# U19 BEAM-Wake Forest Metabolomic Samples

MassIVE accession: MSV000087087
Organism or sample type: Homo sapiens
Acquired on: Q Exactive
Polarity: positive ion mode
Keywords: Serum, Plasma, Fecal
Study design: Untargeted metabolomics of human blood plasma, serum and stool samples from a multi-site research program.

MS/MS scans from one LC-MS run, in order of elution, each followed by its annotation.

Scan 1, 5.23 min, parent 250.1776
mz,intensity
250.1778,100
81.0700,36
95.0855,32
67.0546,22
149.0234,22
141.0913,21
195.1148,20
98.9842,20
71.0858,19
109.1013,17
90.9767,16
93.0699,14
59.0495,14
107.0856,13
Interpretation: Ion formula C13H25NNaO2+; adduct and structure open. This ion alone may not settle the call.
Assigned peaks: 250.1778 C13H25NNaO2+ precursor | 141.0913 C8H13O2+ (C5H12NNa lost) | 109.1013 C8H13+ (C5H12NNaO2 lost) | 107.0856 C8H11+ (C5H14NNaO2 lost) | 95.0855 C7H11+ (C6H14NNaO2 lost) | 93.0699 C7H9+ (C6H16NNaO2 lost) | 81.0700 C6H9+ (C7H16NNaO2 lost) | 71.0858 C5H11+ (C8H14NNaO2 lost) | 67.0546 C5H7+ (C8H18NNaO2 lost) | 59.0495 C3H7O+ (C10H18NNaO lost)

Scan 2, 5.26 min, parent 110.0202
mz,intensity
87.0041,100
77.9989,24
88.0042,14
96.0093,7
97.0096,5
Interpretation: No annotation.

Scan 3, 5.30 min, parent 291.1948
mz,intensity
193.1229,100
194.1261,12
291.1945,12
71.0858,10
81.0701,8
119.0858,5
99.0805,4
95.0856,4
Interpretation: Ion formula C18H27O3+; adduct and structure open.
Assigned peaks: 291.1945 C18H27O3+ precursor | 193.1229 C12H17O2+ (C6H10O lost) | 119.0858 C9H11+ (C9H16O3 lost) | 99.0805 C6H11O+ (C12H16O2 lost) | 95.0856 C7H11+ (C11H16O3 lost) | 81.0701 C6H9+ | 71.0858 C5H11+

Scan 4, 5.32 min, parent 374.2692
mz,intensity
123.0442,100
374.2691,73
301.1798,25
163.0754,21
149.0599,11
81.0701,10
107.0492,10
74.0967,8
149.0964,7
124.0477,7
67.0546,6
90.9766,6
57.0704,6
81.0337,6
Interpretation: Ion formula C23H36NO3+; adduct and structure open. Class: Phenols.
Assigned peaks: 374.2691 C23H36NO3+ precursor | 301.1798 C19H25O3+ (C4H11N lost) | 163.0754 C10H11O2+ | 149.0964 C10H13O+ | 149.0599 C9H9O2+ | 123.0442 C7H7O2+ | 107.0492 C7H7O+ | 81.0701 C6H9+ | 81.0337 C5H5O+ | 74.0967 C4H12N+ | 67.0546 C5H7+ | 57.0704 C4H9+

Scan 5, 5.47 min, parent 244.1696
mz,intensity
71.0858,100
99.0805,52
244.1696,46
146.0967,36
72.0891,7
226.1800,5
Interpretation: Likely formula C16H21NO ([M+H]+, ion C16H22NO+). Class: Indoles and derivatives.
Assigned peaks: 244.1696 C16H22NO+ precursor | 146.0967 C10H12N+ (C6H10O lost) | 99.0805 C6H11O+ (C10H11N lost) | 71.0858 C5H11+ (C11H11NO lost)

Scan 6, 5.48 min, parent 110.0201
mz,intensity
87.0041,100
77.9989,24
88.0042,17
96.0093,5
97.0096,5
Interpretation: Unassigned.

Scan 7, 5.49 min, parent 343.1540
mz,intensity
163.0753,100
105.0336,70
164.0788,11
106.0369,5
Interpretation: Ion formula C20H23O5+; adduct and structure open.
Assigned peaks: 163.0753 C10H11O2+ (C10H12O3 lost) | 105.0336 C7H5O+

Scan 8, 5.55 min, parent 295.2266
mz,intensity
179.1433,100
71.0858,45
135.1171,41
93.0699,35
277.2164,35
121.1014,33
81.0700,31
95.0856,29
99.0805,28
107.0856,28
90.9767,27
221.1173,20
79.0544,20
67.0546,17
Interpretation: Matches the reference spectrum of FA 18:3;O: C18H30O3, ion [M+H]+. Only the carbons, unsaturation and extra oxygens of the chain are known. Class: fatty acid.
Assigned peaks: 277.2164 C18H29O2+ (H2O lost) | 179.1433 C12H19O+ (C6H12O2 lost) | 135.1171 C10H15+ (C8H16O3 lost) | 121.1014 C9H13+ (C9H18O3 lost) | 107.0856 C8H11+ (C10H20O3 lost) | 99.0805 C6H11O+ (C12H20O2 lost) | 95.0856 C7H11+ | 93.0699 C7H9+ | 81.0700 C6H9+ | 79.0544 C6H7+ | 71.0858 C5H11+ | 67.0546 C5H7+

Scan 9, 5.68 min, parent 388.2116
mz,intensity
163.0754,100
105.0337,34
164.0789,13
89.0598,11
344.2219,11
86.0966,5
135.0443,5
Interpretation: Likely formula C22H26O5 ([M+NH4]+, ion C22H30NO5+).
Assigned peaks: 344.2219 C21H30NO3+ (CO2 lost) | 163.0754 C10H11O2+ | 135.0443 C8H7O2+ | 105.0337 C7H5O+

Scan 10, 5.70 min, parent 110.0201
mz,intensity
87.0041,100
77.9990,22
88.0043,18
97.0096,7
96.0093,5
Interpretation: No confident match or formula.

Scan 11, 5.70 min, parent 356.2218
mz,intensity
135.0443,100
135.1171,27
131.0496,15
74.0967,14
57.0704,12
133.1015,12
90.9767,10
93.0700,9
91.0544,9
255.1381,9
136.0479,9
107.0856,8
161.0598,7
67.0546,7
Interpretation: Ion formula C22H30NO3+; adduct and structure open. Class: Benzodioxoles.
Assigned peaks: 255.1381 C17H19O2+ (C5H11NO lost) | 161.0598 C10H9O2+ (C12H21NO lost) | 135.1171 C10H15+ | 135.0443 C8H7O2+ | 133.1015 C10H13+ | 131.0496 C9H7O+ | 107.0856 C8H11+ | 93.0700 C7H9+ | 91.0544 C7H7+ | 74.0967 C4H12N+ | 67.0546 C5H7+ | 57.0704 C4H9+

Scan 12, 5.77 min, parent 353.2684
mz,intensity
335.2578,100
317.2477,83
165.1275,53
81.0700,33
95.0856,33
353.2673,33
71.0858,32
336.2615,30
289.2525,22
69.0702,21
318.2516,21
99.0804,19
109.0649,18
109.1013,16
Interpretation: Likely formula C21H36O4 ([M+H]+, ion C21H37O4+).
Assigned peaks: 353.2673 C21H37O4+ precursor | 335.2578 C21H35O3+ (H2O lost) | 317.2477 C21H33O2+ (2 H2O lost) | 289.2525 C20H33O+ (CH2O2 + H2O lost) | 165.1275 C11H17O+ (C10H20O3 lost) | 109.1013 C8H13+ | 109.0649 C7H9O+ | 99.0804 C6H11O+ | 95.0856 C7H11+ | 81.0700 C6H9+ | 71.0858 C5H11+ | 69.0702 C5H9+

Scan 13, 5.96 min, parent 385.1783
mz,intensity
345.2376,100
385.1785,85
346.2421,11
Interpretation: Unknown.

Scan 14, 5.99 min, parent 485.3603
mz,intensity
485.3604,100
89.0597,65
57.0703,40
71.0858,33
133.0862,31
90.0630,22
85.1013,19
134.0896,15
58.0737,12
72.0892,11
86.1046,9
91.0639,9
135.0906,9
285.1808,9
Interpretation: Likely formula C29H50O4 ([M+Na]+, ion C29H50NaO4+). This ion alone may not settle the call.
Assigned peaks: 485.3604 C29H50NaO4+ precursor | 85.1013 C6H13+ | 71.0858 C5H11+ | 57.0703 C4H9+

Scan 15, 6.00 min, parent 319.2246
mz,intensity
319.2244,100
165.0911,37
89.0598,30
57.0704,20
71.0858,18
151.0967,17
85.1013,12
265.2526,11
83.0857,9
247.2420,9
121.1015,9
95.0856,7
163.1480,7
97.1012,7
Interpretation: Ion formula C18H32NaO3+; adduct and structure open. This ion alone may not settle the call.
Assigned peaks: 319.2244 C18H32NaO3+ precursor | 165.0911 C10H13O2+ (C8H19NaO lost) | 163.1480 C12H19+ (C6H13NaO3 lost) | 121.1015 C9H13+ (C9H19NaO3 lost) | 97.1012 C7H13+ | 95.0856 C7H11+ | 85.1013 C6H13+ | 83.0857 C6H11+ | 71.0858 C5H11+ | 57.0704 C4H9+

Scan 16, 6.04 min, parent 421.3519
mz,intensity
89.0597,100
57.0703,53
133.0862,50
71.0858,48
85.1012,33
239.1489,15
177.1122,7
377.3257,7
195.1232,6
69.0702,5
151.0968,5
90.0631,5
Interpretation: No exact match. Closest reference: Laureth-5, CCCCCCCCCCCCOCCOCCOCCOCCOCCO ([M+H]+ 407.3367), shifted by +14.0157 (+CH2). Formula C23H48O6, [M+H]+. Probably one more CH2 (methylated form or homolog); the site is not known. Treat the relationship as a lead only.
Assigned peaks: 239.1489 C10H23O6+ (C13H26 lost) | 195.1232 C8H19O5+ | 151.0968 C6H15O4+ | 85.1012 C6H13+ | 71.0858 C5H11+ | 69.0702 C5H9+ | 57.0703 C4H9+

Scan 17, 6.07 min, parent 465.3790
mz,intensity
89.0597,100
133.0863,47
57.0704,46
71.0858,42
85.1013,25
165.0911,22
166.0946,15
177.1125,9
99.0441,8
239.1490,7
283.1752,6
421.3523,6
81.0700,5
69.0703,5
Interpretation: Likely formula C25H52O7 ([M+H]+, ion C25H53O7+).
Ranked candidates for C25H52O7 [M+H]+: 0.30 CCCCCCCCCCCCCOCCOCCOCCOCCOCCOCCO | 0.12 CC(C)CCCCCCCCCCOCCOCCOCCOCCOCCOCCO | 0.58 other
Assigned peaks: 421.3523 C23H49O6+ (C2H4O lost) | 283.1752 C12H27O7+ (C13H26 lost) | 239.1490 C10H23O6+ | 165.0911 C10H13O2+ | 99.0441 C5H7O2+ | 85.1013 C6H13+ | 81.0700 C6H9+ | 71.0858 C5H11+ | 69.0703 C5H9+ | 57.0704 C4H9+

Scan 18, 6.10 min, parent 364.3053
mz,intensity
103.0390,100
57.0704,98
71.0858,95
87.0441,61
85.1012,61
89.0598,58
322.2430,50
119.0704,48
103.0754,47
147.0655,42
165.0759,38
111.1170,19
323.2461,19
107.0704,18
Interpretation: Likely formula C19H38O5 ([M+NH4]+, ion C19H42NO5+).
Ranked candidates for C19H38O5 [M+NH4]+: 0.36 2-[2-(2-tridecoxyethoxy)ethoxy]acetic acid, CCCCCCCCCCCCCOCCOCCOCC(=O)O | 0.64 other
Assigned peaks: 165.0759 C6H13O5+ (C13H29N lost) | 147.0655 C6H11O4+ | 119.0704 C5H11O3+ | 111.1170 C8H15+ | 107.0704 C4H11O3+ | 103.0754 C5H11O2+ | 103.0390 C4H7O3+ | 87.0441 C4H7O2+ | 85.1012 C6H13+ | 71.0858 C5H11+ | 57.0704 C4H9+

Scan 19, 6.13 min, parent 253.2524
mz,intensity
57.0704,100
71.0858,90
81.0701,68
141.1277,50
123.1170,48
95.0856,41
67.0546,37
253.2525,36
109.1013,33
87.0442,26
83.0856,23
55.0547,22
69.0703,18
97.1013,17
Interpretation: Ion formula C17H33O+; adduct and structure open. Class: Fatty Acyls.
Assigned peaks: 253.2525 C17H33O+ precursor | 141.1277 C9H17O+ (C8H16 lost) | 123.1170 C9H15+ (C8H18O lost) | 109.1013 C8H13+ (C9H20O lost) | 97.1013 C7H13+ (C10H20O lost) | 95.0856 C7H11+ (C10H22O lost) | 83.0856 C6H11+ (C11H22O lost) | 81.0701 C6H9+ (C11H24O lost) | 71.0858 C5H11+ (C12H22O lost) | 69.0703 C5H9+ (C12H24O lost) | 67.0546 C5H7+ (C12H26O lost) | 57.0704 C4H9+ (C13H24O lost) | 55.0547 C4H7+ (C13H26O lost)

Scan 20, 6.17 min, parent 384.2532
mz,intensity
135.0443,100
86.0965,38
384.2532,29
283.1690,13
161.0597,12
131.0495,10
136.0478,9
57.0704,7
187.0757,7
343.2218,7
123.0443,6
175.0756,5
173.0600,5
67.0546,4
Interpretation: guineensine, C24H33NO3, [M+H]+, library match (level 2). SMILES C1Oc2ccc(C=CCCCCCCC=CC=CC(=O)NCC(C)C)cc2O1 The spectrum does not place double bonds or branches.
Assigned peaks: 384.2532 C24H34NO3+ precursor | 283.1690 C19H23O2+ (C5H11NO lost) | 187.0757 C12H11O2+ (C12H23NO lost) | 175.0756 C11H11O2+ | 173.0600 C11H9O2+ | 161.0597 C10H9O2+ | 135.0443 C8H7O2+ | 131.0495 C9H7O+ | 123.0443 C7H7O2+ | 86.0965 C5H12N+ | 67.0546 C5H7+ | 57.0704 C4H9+

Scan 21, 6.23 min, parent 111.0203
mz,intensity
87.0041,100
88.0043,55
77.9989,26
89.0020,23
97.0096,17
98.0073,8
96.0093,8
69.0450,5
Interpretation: No confident match or formula.

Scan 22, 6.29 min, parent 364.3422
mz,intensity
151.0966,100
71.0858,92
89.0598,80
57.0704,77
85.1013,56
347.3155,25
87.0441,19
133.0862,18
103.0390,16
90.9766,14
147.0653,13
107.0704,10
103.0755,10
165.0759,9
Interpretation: Likely formula C20H42O4 ([M+NH4]+, ion C20H46NO4+). Class: Organooxygen compounds.
Ranked candidates for C20H42O4 [M+NH4]+: 0.44 2-[2-(2-tetradecoxyethoxy)ethoxy]ethanol, CCCCCCCCCCCCCCOCCOCCOCCO | 0.56 other
Assigned peaks: 347.3155 C20H43O4+ (NH3 lost) | 151.0966 C6H15O4+ | 107.0704 C4H11O3+ | 103.0755 C5H11O2+ | 103.0390 C4H7O3+ | 87.0441 C4H7O2+ | 85.1013 C6H13+ | 71.0858 C5H11+ | 57.0704 C4H9+

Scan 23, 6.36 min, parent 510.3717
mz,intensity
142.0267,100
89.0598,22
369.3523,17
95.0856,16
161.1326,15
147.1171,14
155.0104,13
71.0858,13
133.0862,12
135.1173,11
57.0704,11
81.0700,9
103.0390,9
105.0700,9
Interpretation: Level 3: C29H52NO4P | [M+H]+ | CC(C)CCCC(C)C1CCC2C3CC=C4CC(OP(=O)(O)OCCN)CCC4(C)C3CCC12C or isomer.
Assigned peaks: 369.3523 C27H45+ (C2H8NO4P lost) | 161.1326 C12H17+ | 147.1171 C11H15+ | 142.0267 C2H9NO4P+ | 135.1173 C10H15+ | 105.0700 C8H9+ | 95.0856 C7H11+ | 81.0700 C6H9+ | 71.0858 C5H11+

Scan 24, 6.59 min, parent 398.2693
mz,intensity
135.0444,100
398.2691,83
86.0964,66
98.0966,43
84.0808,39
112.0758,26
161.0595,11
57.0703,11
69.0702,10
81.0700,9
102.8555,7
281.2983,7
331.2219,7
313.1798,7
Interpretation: Likely formula C25H35NO3 ([M+H]+, ion C25H36NO3+). Class: Benzodioxoles.
Ranked candidates for C25H35NO3 [M+H]+: 0.48 O=C(C=CCCCCCCCCC=Cc1ccc2c(c1)OCO2)N1CCCCC1 | 0.52 other
Assigned peaks: 398.2691 C25H36NO3+ precursor | 313.1798 C20H25O3+ (C5H11N lost) | 161.0595 C10H9O2+ | 135.0444 C8H7O2+ | 112.0758 C6H10NO+ | 98.0966 C6H12N+ | 86.0964 C5H12N+ | 84.0808 C5H10N+ | 81.0700 C6H9+ | 69.0702 C5H9+ | 57.0703 C4H9+

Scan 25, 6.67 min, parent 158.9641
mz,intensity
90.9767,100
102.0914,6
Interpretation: No confident match or formula.

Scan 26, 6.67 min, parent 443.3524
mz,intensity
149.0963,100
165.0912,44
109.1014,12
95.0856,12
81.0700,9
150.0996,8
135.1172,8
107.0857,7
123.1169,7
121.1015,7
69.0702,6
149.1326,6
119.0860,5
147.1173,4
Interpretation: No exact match. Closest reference: 11-oxo-alpha-amyrin, CC1CCC2(C)CCC3(C)C(=CC(=O)C4C5(C)CCC(O)C(C)(C)C5CCC43C)C2C1C ([M+H]+ 441.3727), shifted by +1.9793 (+O -CH2). Likely C29H46O3, observed as [M+H]+. The formula is firmer than the structure.
Assigned peaks: 165.0912 C10H13O2+ | 149.1326 C11H17+ | 149.0963 C10H13O+ | 147.1173 C11H15+ | 135.1172 C10H15+ | 123.1169 C9H15+ | 121.1015 C9H13+ | 119.0860 C9H11+ | 109.1014 C8H13+ | 107.0857 C8H11+ | 95.0856 C7H11+ | 81.0700 C6H9+ | 69.0702 C5H9+

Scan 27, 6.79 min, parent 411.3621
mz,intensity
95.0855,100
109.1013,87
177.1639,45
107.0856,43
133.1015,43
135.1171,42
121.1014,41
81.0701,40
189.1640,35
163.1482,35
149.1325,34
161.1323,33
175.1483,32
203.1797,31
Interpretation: Ion formula C29H47O+; adduct and structure open. Class: Prenol lipids.
Assigned peaks: 203.1797 C15H23+ | 189.1640 C14H21+ | 177.1639 C13H21+ | 175.1483 C13H19+ | 163.1482 C12H19+ | 161.1323 C12H17+ | 149.1325 C11H17+ | 135.1171 C10H15+ | 133.1015 C10H13+ | 121.1014 C9H13+ | 109.1013 C8H13+ | 107.0856 C8H11+ | 95.0855 C7H11+ | 81.0701 C6H9+

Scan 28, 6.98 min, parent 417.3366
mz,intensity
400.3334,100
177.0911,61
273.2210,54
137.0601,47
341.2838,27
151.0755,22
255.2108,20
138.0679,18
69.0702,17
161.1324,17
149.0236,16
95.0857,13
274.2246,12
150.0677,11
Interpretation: Ion formula C27H45O3+; adduct and structure open.
Assigned peaks: 400.3334 C27H44O2+• | 341.2838 C24H37O+ (C3H8O2 lost) | 273.2210 C19H29O+ (C8H16O2 lost) | 255.2108 C19H27+ (C8H18O3 lost) | 177.0911 C11H13O2+ | 161.1324 C12H17+ | 151.0755 C9H11O2+ | 150.0677 C9H10O2+• | 149.0236 C8H5O3+ | 138.0679 C8H10O2+• | 137.0601 C8H9O2+ | 95.0857 C7H11+ | 69.0702 C5H9+

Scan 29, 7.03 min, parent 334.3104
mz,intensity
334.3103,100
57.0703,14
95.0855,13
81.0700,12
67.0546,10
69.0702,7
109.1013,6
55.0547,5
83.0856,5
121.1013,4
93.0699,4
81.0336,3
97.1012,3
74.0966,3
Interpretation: Ion formula C22H40NO+; adduct and structure open. Class: Fatty Acyls.
Assigned peaks: 334.3103 C22H40NO+ precursor | 121.1013 C9H13+ | 109.1013 C8H13+ | 97.1012 C7H13+ | 95.0855 C7H11+ | 93.0699 C7H9+ | 83.0856 C6H11+ | 81.0700 C6H9+ | 81.0336 C5H5O+ | 74.0966 C4H12N+ | 69.0702 C5H9+ | 67.0546 C5H7+ | 57.0703 C4H9+ | 55.0547 C4H7+

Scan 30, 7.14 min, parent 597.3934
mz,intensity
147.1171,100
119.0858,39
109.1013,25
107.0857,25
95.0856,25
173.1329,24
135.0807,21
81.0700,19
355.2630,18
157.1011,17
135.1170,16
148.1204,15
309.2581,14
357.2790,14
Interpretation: Ion formula C40H53O4+; adduct and structure open.
Assigned peaks: 357.2790 C24H37O2+ | 355.2630 C24H35O2+ | 309.2581 C23H33+ | 173.1329 C13H17+ | 157.1011 C12H13+ | 147.1171 C11H15+ | 135.1170 C10H15+ | 135.0807 C9H11O+ | 119.0858 C9H11+ | 109.1013 C8H13+ | 107.0857 C8H11+ | 95.0856 C7H11+ | 81.0700 C6H9+

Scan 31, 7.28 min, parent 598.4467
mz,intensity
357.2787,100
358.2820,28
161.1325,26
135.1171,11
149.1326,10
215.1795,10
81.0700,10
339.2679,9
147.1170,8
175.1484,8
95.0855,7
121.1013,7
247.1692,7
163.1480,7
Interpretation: Likely formula C37H56O5 ([M+NH4]+, ion C37H60NO5+).
Assigned peaks: 357.2787 C24H37O2+ | 339.2679 C24H35O+ | 247.1692 C16H23O2+ | 215.1795 C16H23+ | 175.1484 C13H19+ | 163.1480 C12H19+ | 161.1325 C12H17+ | 149.1326 C11H17+ | 147.1170 C11H15+ | 135.1171 C10H15+ | 121.1013 C9H13+ | 95.0855 C7H11+ | 81.0700 C6H9+

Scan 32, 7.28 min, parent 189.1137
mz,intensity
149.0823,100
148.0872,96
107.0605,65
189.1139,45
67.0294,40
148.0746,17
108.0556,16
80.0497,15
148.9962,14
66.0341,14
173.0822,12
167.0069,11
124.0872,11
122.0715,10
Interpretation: Tentative composition C10H13N4+.
Assigned peaks: 189.1139 C10H13N4+ precursor | 173.0822 C9H9N4+ (CH4 lost) | 149.0823 C7H9N4+ (C3H4 lost) | 148.0872 C8H10N3+ (C2H3N lost) | 148.0746 C7H8N4+• | 124.0872 C6H10N3+ (C4H3N lost) | 122.0715 C6H8N3+ (C4H5N lost) | 108.0556 C5H6N3+ (C5H7N lost) | 107.0605 C6H7N2+ (C4H6N2 lost) | 80.0497 C5H6N+ (C5H7N3 lost) | 67.0294 C3H3N2+ (C7H10N2 lost) | 66.0341 C4H4N+ (C6H9N3 lost)

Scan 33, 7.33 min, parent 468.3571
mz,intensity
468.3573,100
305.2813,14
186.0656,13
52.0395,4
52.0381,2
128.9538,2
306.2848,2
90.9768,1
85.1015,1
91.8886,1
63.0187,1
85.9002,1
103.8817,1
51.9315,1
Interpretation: Unassigned.
